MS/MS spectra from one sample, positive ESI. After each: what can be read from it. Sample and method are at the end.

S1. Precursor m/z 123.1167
55.0547:4 57.0703:8[C4H9+] 67.0546:24[C5H7+] 72.9374:5 79.0544:9[C6H7+] 81.0700:100[C6H9+] 90.9477:4 93.0700:4 95.0491:9 95.0855:30[C7H11+] 105.0336:2 105.0698:2 121.1010:2 123.1167:63[C9H15+ (precursor)]
What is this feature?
Composition C9H15+; not identified further. Retention 137 s.

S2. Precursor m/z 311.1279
183.0805:4[C13H11O+] 199.0748:3 211.0753:100[C14H11O2+] 225.0910:11[C15H13O2+] 235.0746:3 237.0911:6[C16H13O2+] 249.0916:3 251.1065:6[C17H15O2+] 253.0860:21[C16H13O3+] 257.0961:3 269.1177:4[C17H17O3+] 275.1064:7[C19H15O2+] 293.1144:4 311.1252:4[C19H19O4+ (precursor)]
What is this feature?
Composition C19H19O4+; not identified further. Retention 137 s.

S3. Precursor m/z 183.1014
71.0494:11[C4H7O+] 95.0489:9[C6H7O+] 95.0855:12[C7H11+] 97.0649:10[C6H9O+] 99.0440:100[C5H7O2+] 123.0439:8[C7H7O2+] 123.0803:26[C8H11O+] 125.0597:20[C7H9O2+] 127.0753:19[C7H11O2+] 137.0960:16[C9H13O+] 141.0911:9[C8H13O2+] 155.1065:21[C9H15O2+] 165.0908:25[C10H13O2+] 183.1012:58[C10H15O3+ (precursor)]
What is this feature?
Composition C10H15O3+; not identified further. Retention 106 s.

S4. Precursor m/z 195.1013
58.0655:6 93.0697:7[C7H9+] 99.0439:6[C5H7O2+] 107.0488:13[C7H7O+] 107.0857:13[C8H11+] 113.0599:5[C6H9O2+] 135.0443:16[C8H7O2+] 135.0803:100[C9H11O+] 136.0474:22 138.0660:23 149.0959:13[C10H13O+] 163.0389:12 177.0906:15[C11H13O2+] 195.1017:30[C11H15O3+ (precursor)]
What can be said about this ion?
Composition C11H15O3+; not identified further. Retention 111 s.

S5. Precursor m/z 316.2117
62.0604:5[C2H8NO+] 81.0701:6[C6H9+] 84.0805:3 89.8795:2 102.0913:100[C5H12NO+] 115.0392:6[C5H7O3+] 123.1168:22[C9H15+] 128.1068:5[C7H14NO+] 174.0346:2 184.1699:2 197.2499:2 216.1234:3 316.2123:34[C16H30NO5+ (precursor)]
What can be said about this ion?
C16H30NO5+; most likely C16H29NO5 as [M+H]+. No structure assigned. Retention 116 s.
Ranked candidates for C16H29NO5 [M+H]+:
COC(=O)CCC(=O)OCCN1C(C)(C)CC(O)CC1(C)C, p=0.11
CC1(C)CC(OC(=O)CCCC(=O)O)CC(C)(C)N1CCO (in silico), p=0.03
COC(=O)CCC(=O)OC1CC(C)(C)N(CCO)C(C)(C)C1 (in silico), p=0.03
other, p=0.83

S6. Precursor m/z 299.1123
182.0576:24[C9H10O4+•] 192.0780:100[C11H12O3+•] 194.0573:61[C10H10O4+•] 195.1012:21[C11H15O3+] 197.0809:65[C10H13O4+] 208.0728:40[C11H12O4+•] 209.0809:29[C11H13O4+] 220.0727:35[C12H12O4+•] 223.0968:60[C12H15O4+] 235.0962:58[C13H15O4+] 236.0680:43[C12H12O5+•] 251.0911:95[C13H15O5+] 263.0906:26[C14H15O5+] 281.1358:26
What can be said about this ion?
Composition C14H19O7+; not identified further. Retention 129 s.

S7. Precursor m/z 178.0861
56.9649:2 58.0655:11[C3H8N+] 91.0542:9[C7H7+] 117.0572:8[C8H7N+•] 119.0491:25[C8H7O+] 120.0439:4[C7H6NO+] 132.0806:11[C9H10N+] 134.0962:11[C9H12N+] 160.0755:63[C10H10NO+] 178.0859:100[C10H12NO2+ (precursor)]
Which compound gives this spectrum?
Composition C10H12NO2+; not identified further. Retention 102 s.

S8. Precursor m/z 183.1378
71.0495:87[C4H7O+] 73.0650:51[C4H9O+] 81.0701:57[C6H9+] 93.0700:40[C7H9+] 95.0855:44[C7H11+] 97.0648:100[C6H9O+] 99.0440:95[C5H7O2+] 99.0804:71[C6H11O+] 111.0805:39[C7H11O+] 123.0803:44[C8H11O+] 137.0964:32[C9H13O+] 165.0912:36 165.1276:29[C11H17O+] 183.1369:88[C11H19O2+ (precursor)]
What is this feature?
Composition C11H19O2+; not identified further. Retention 138 s.

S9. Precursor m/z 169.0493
81.0336:6[C5H5O+] 81.0701:3 109.0284:30[C6H5O2+] 109.0647:6 111.0077:5[C5H3O3+] 111.0439:7[C6H7O2+] 123.0441:4[C7H7O2+] 123.0804:3 126.0310:19[C6H6O3+•] 127.0390:4 141.0545:100[C7H9O3+] 151.0389:13[C8H7O3+] 154.0264:3 169.0494:82[C8H9O4+ (precursor)]
Annotation?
Composition C8H9O4+; not identified further. Retention 109 s.

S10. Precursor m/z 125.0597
55.9348:46 56.9652:24 69.0337:40[C4H5O+] 79.0545:30[C6H7+] 81.0700:21[C6H9+] 83.0493:23[C5H7O+] 84.9598:51 95.0124:17[C5H3O2+] 97.0076:18 97.0648:54[C6H9O+] 107.0856:27 110.0362:28[C6H6O2+•] 111.0439:27[C6H7O2+] 125.0597:100[C7H9O2+ (precursor)]
Identity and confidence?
Composition C7H9O2+; not identified further. May be an in-source fragment. Retention 119 s.

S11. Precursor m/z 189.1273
105.0696:4[C8H9+] 119.0855:12[C9H11+] 131.0853:4[C10H11+] 133.1011:3[C10H13+] 143.0856:4[C11H11+] 145.1010:16[C11H13+] 147.0803:10[C10H11O+] 147.1167:19[C11H15+] 156.0933:23[C12H12+•] 159.1168:12[C12H15+] 161.0962:4[C11H13O+] 171.1167:60[C13H15+] 174.1039:7[C12H14O+•] 189.1271:100[C13H17O+ (precursor)]
Annotation?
Composition C13H17O+; not identified further. Retention 136 s.

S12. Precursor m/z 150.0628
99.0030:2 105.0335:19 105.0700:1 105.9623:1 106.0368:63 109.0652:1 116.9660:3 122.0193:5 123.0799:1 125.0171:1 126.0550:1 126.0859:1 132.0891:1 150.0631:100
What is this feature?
No confident match or formula. Retention 86 s.

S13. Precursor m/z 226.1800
50.0217:3 57.9066:3 70.0655:11[C4H8N+] 72.0811:7[C4H10N+] 84.0810:13[C5H10N+] 86.0891:4 90.9767:5 95.0851:4[C7H11+] 108.0803:5[C7H10N+] 138.0916:5[C8H12NO+] 183.0323:5 190.1227:5 208.1696:7[C13H22NO+] 226.1799:100[C13H24NO2+ (precursor)]
Identity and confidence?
Composition C13H24NO2+; not identified further. Retention 103 s.

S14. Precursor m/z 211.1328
71.0494:12[C4H7O+] 93.0699:6[C7H9+] 95.0491:27[C6H7O+] 95.0855:3 99.0440:100[C5H7O2+] 109.0648:20[C7H9O+] 111.0804:3 133.1011:6[C10H13+] 135.0804:12[C9H11O+] 151.1117:9[C10H15O+] 153.0910:10[C9H13O2+] 169.1223:23[C10H17O2+] 183.0803:4 211.1316:4[C12H19O3+ (precursor)]
Which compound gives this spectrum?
Composition C12H19O3+; not identified further. Retention 136 s.

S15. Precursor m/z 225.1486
71.0494:40[C4H7O+] 85.0649:23[C5H9O+] 95.0492:35[C6H7O+] 95.0854:32[C7H11+] 99.0441:71[C5H7O2+] 107.0855:45[C8H11+] 109.0648:29[C7H9O+] 113.0596:21[C6H9O2+] 119.0852:24[C9H11+] 123.0801:27[C8H11O+] 139.0755:21[C8H11O2+] 149.0962:79[C10H13O+] 165.1272:22[C11H17O+] 207.1373:100[C13H19O2+]
Annotation?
Precursor ion composition C13H21O3+; no structure assigned. Retention 120 s.

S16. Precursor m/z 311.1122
181.0856:12[C10H13O3+] 182.0569:26[C9H10O4+•] 191.0702:13[C11H11O3+] 192.0777:18[C11H12O3+•] 197.0807:98[C10H13O4+] 206.0568:36[C11H10O4+•] 221.0808:100[C12H13O4+] 223.0969:23[C12H15O4+] 236.0671:31[C12H12O5+•] 247.0960:15[C14H15O4+] 251.0910:21[C13H15O5+] 275.0916:19[C15H15O5+] 293.1016:13[C15H17O6+] 311.1096:12[C15H19O7+ (precursor)]
Annotation?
Composition C15H19O7+; not identified further. Retention 128 s.

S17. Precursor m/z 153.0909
69.0338:21[C4H5O+] 81.0699:40[C6H9+] 93.0695:67[C7H9+] 95.0490:100[C6H7O+] 107.0854:90[C8H11+] 109.0646:56[C7H9O+] 110.0557:30 111.0441:40[C6H7O2+] 111.0806:57[C7H11O+] 111.9684:34 125.0595:22[C7H9O2+] 125.0957:25[C8H13O+] 135.0806:33[C9H11O+] 153.0919:98[C9H13O2+ (precursor)]
What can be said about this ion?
Composition C9H13O2+; not identified further. Retention 92 s.

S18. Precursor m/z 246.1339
58.0292:6[C2H4NO+] 71.0864:4[C5H11+] 77.9708:5 86.0238:54[C3H4NO2+] 86.0968:6[C5H12N+] 87.0995:5 99.0805:9[C6H11O+] 102.0552:10[C4H8NO2+] 104.0343:9[C3H6NO3+] 110.1209:4 132.0290:100[C4H6NO4+] 187.0964:4[C9H15O4+] 200.1279:9[C10H18NO3+] 238.0381:6
What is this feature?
C11H20NO5+; most likely C11H19NO5 as [M+H]+. No structure assigned. Retention 100 s.
Ranked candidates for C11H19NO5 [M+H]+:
CCCCCC(=O)CC(NCC(=O)O)C(=O)O (in silico), p=0.20
other, p=0.80

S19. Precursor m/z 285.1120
98.0985:8 109.9503:8 161.0599:16[C10H9O2+] 166.2099:9 221.0599:11[C15H9O2+] 225.0917:55[C15H13O2+] 253.0858:100[C16H13O3+] 267.1558:49 267.7805:8 281.0422:10 285.1094:65[C17H17O4+ (precursor)]
Annotation?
Composition C17H17O4+; not identified further. Retention 113 s.

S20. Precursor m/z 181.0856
93.0700:54[C7H9+] 95.0490:67[C6H7O+] 99.0439:48[C5H7O2+] 107.0854:36[C8H11+] 111.0803:31[C7H11O+] 121.0646:50[C8H9O+] 121.1012:25 123.0798:24[C8H11O+] 135.0801:100[C9H11O+] 139.0754:73[C8H11O2+] 163.0751:38[C10H11O2+] 163.1113:48 171.0648:24 181.0856:97[C10H13O3+ (precursor)]
Annotation?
Composition C10H13O3+; not identified further. Retention 107 s.

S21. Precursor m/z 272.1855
58.0656:100[C3H8N+] 81.0700:13[C6H9+] 84.0808:7[C5H10N+] 86.9724:2 95.0855:3 115.0388:8[C5H7O3+] 123.1167:27[C9H15+] 140.1433:8[C9H18N+] 141.1289:2 272.1856:83[C14H26NO4+ (precursor)]
Which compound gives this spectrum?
C14H26NO4+; most likely C14H25NO4 as [M+H]+. No structure assigned. Retention 134 s.
Ranked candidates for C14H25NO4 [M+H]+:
COC(=O)CCC(=O)OC1CC(C)(C)NC(C)(C)C1, p=0.25
CC1(C)CC(OC(=O)CCCC(=O)O)CC(C)(C)N1, p=0.23
CC(CC(=O)OC1CC(C)(C)NC(C)(C)C1)C(=O)O, p=0.04
other, p=0.48

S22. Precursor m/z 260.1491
54.0395:4 62.9134:4 70.0654:9[C4H8N+] 86.0602:27[C4H8NO+] 100.0392:54[C4H6NO2+] 107.0855:4[C8H11+] 116.0702:7[C5H10NO2+] 118.0493:17[C4H8NO3+] 125.0964:9[C8H13O+] 132.8360:4 143.1065:42[C8H15O2+] 146.0447:100[C5H8NO4+] 214.1439:15[C11H20NO3+] 242.1753:6
What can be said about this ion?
C12H22NO5+; most likely C12H21NO5 as [M+H]+. No structure assigned. Class: Carboxylic acids and derivatives. Retention 110 s.

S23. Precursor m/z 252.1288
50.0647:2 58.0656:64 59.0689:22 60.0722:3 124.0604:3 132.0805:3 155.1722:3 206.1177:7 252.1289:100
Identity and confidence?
No confident match or formula. Retention 118 s.

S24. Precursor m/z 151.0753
67.0546:15[C5H7+] 79.0545:16[C6H7+] 81.0702:17[C6H9+] 95.0492:16[C6H7O+] 95.0852:36[C7H11+] 105.0331:13[C7H5O+] 105.0695:41[C8H9+] 106.0368:13 107.0387:25 109.0647:100[C7H9O+] 123.0439:14[C7H7O2+] 123.0803:87[C8H11O+] 133.0647:21[C9H9O+] 151.0757:54[C9H11O2+ (precursor)]
Which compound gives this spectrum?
Composition C9H11O2+; not identified further. Retention 87 s.

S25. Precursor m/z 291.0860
95.0491:2[C6H7O+] 119.0489:3[C8H7O+] 123.0439:53[C7H7O2+] 139.0388:100[C7H7O3+] 147.0439:19[C9H7O2+] 151.0390:3[C8H7O3+] 161.0596:5[C10H9O2+] 163.0386:2[C9H7O3+] 165.0545:18[C9H9O3+] 169.0498:2[C8H9O4+] 179.0701:4[C10H11O3+] 189.0546:2[C11H9O3+] 207.0650:10[C11H11O4+] 291.0856:5[C15H15O6+ (precursor)]
Which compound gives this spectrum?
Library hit: epicatechin; C15H14O6; [M+H]+; Oc1cc(O)c2c(c1)OC(c1ccc(O)c(O)c1)C(O)C2. Alternative with the same formula: 3`,4,4`,5,7-Pentahydroxyflavan (Oc1cc(O)c2c(c1)OC(c1ccc(O)c(O)c1)CC2O). Retention 95 s.

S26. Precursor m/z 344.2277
87.0442:2 89.0598:100[C4H9O2+] 107.0701:3 131.0697:1 133.0859:68[C6H13O3+] 177.1121:14[C8H17O4+] 195.1227:1 211.0752:7 221.1385:2 239.1475:3 283.1756:3 285.1118:2 327.2012:24[C14H31O8+]
Which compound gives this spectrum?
Best structure, with high confidence: heptaethylene glycol, OCCOCCOCCOCCOCCOCCOCCO (C14H30O8, [M+NH4]+). Class: Organooxygen compounds. Retention 135 s.
Ranked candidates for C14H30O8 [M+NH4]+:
heptaethylene glycol, OCCOCCOCCOCCOCCOCCOCCO, p=0.96
other, p=0.04

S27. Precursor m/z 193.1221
93.0699:16[C7H9+] 99.0441:5[C5H7O2+] 105.0697:10[C8H9+] 107.0854:13[C8H11+] 119.0851:5[C9H11+] 123.0804:5[C8H11O+] 133.0645:5[C9H9O+] 133.1010:22[C10H13+] 135.0803:100[C9H11O+] 147.0805:7[C10H11O+] 151.1117:10[C10H15O+] 175.1115:14[C12H15O+] 179.0342:7 193.1218:22[C12H17O2+ (precursor)]
Which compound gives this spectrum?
Composition C12H17O2+; not identified further. Retention 128 s.

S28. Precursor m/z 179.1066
91.0542:9[C7H7+] 93.0702:4[C7H9+] 105.0698:14[C8H9+] 107.0858:5[C8H11+] 109.0649:4[C7H9O+] 119.0855:28[C9H11+] 133.1011:100[C10H13+] 137.0600:4[C8H9O2+] 137.0961:10[C9H13O+] 147.0441:10 151.1118:9[C10H15O+] 161.0962:11[C11H13O+] 164.0387:4 179.1064:25[C11H15O2+ (precursor)]
Which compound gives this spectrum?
C11H15O2+; most likely C11H14O2 as [M+H]+. No structure assigned. Retention 141 s.
Ranked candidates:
Loliolide, CC1(C)CC(O)CC2(C)OC(=O)C=C12 as [M+H-H2O]+, p=0.19
4a,7-dimethyl-6,8a-dihydro-5H-chromen-2-one, CC1=CC2OC(=O)C=CC2(C)CC1 as [M+H]+, p=0.04
other, p=0.77

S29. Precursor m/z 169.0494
81.0335:8[C5H5O+] 81.0699:7[C6H9+] 95.0854:6 97.0647:8[C6H9O+] 109.0282:32[C6H5O2+] 109.0648:11 111.0441:12[C6H7O2+] 123.0804:19 125.0595:14[C7H9O2+] 126.0310:14[C6H6O3+•] 141.0544:100[C7H9O3+] 143.0701:5 151.0753:11 169.0492:49[C8H9O4+ (precursor)]
Which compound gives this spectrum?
C8H9O4+; most likely C8H8O4 as [M+H]+. No structure assigned. Retention 86 s.
Ranked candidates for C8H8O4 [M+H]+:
2,6-Dimethoxyquinone, COC1=CC(=O)C=C(OC)C1=O, p=0.18
2,5-Dimethoxy-1,4-benzoquinone, COC1=CC(=O)C(OC)=CC1=O, p=0.14
4,5-dimethoxycyclohexa-3,5-diene-1,2-dione, COC1=CC(=O)C(=O)C=C1OC, p=0.05
3,5-dimethoxycyclohexa-3,5-diene-1,2-dione, COC1=CC(=O)C(=O)C(OC)=C1, p=0.04
other, p=0.59

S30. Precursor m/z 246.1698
55.9802:3 86.0237:59[C3H4NO2+] 86.0966:11[C5H12N+] 96.8804:4 99.0806:5[C6H11O+] 102.0548:8[C4H8NO2+] 104.0344:9[C3H6NO3+] 113.0033:4 132.0290:100[C4H6NO4+] 148.8419:5 178.1191:4 200.1287:6[C10H18NO3+]
Best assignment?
Composition C12H24NO4+; not identified further. Retention 100 s.

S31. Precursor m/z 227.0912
109.0648:9[C7H9O+] 135.0440:7[C8H7O2+] 137.0596:7[C8H9O2+] 139.0752:19[C8H11O2+] 152.0464:8 163.0386:8[C9H7O3+] 166.0623:18[C9H10O3+•] 167.0701:100[C9H11O3+] 178.0622:59[C10H10O3+•] 181.0858:17[C10H13O3+] 183.0650:6[C9H11O4+] 195.0650:20[C10H11O4+] 209.0807:43[C11H13O4+] 227.0912:22[C11H15O5+ (precursor)]
What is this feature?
Composition C11H15O5+; not identified further. Retention 127 s.

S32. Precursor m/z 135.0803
55.0183:11[C3H3O+] 67.0544:4[C5H7+] 79.0544:38[C6H7+] 91.0542:24[C7H7+] 93.0698:25[C7H9+] 97.0076:3 105.0698:13[C8H9+] 107.0491:18[C7H7O+] 107.0855:56[C8H11+] 109.0647:8[C7H9O+] 115.0538:10 117.0698:23[C9H9+] 119.0604:4 135.0803:100[C9H11O+ (precursor)]
Which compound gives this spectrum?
Composition C9H11O+; not identified further. Retention 124 s.

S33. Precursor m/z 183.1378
71.0494:19[C4H7O+] 95.0491:12[C6H7O+] 95.0855:14[C7H11+] 97.0649:18[C6H9O+] 99.0440:100[C5H7O2+] 111.0804:11[C7H11O+] 123.0442:11 123.0803:30[C8H11O+] 125.0595:21[C7H9O2+] 127.0753:20[C7H11O2+] 137.0958:21[C9H13O+] 155.1066:20[C9H15O2+] 165.0910:24 183.1372:21[C11H19O2+ (precursor)]
Which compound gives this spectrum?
Composition C11H19O2+; not identified further. Retention 115 s.

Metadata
Source given for the study: environmental samples
Mass spectrometer: Q Exactive
Study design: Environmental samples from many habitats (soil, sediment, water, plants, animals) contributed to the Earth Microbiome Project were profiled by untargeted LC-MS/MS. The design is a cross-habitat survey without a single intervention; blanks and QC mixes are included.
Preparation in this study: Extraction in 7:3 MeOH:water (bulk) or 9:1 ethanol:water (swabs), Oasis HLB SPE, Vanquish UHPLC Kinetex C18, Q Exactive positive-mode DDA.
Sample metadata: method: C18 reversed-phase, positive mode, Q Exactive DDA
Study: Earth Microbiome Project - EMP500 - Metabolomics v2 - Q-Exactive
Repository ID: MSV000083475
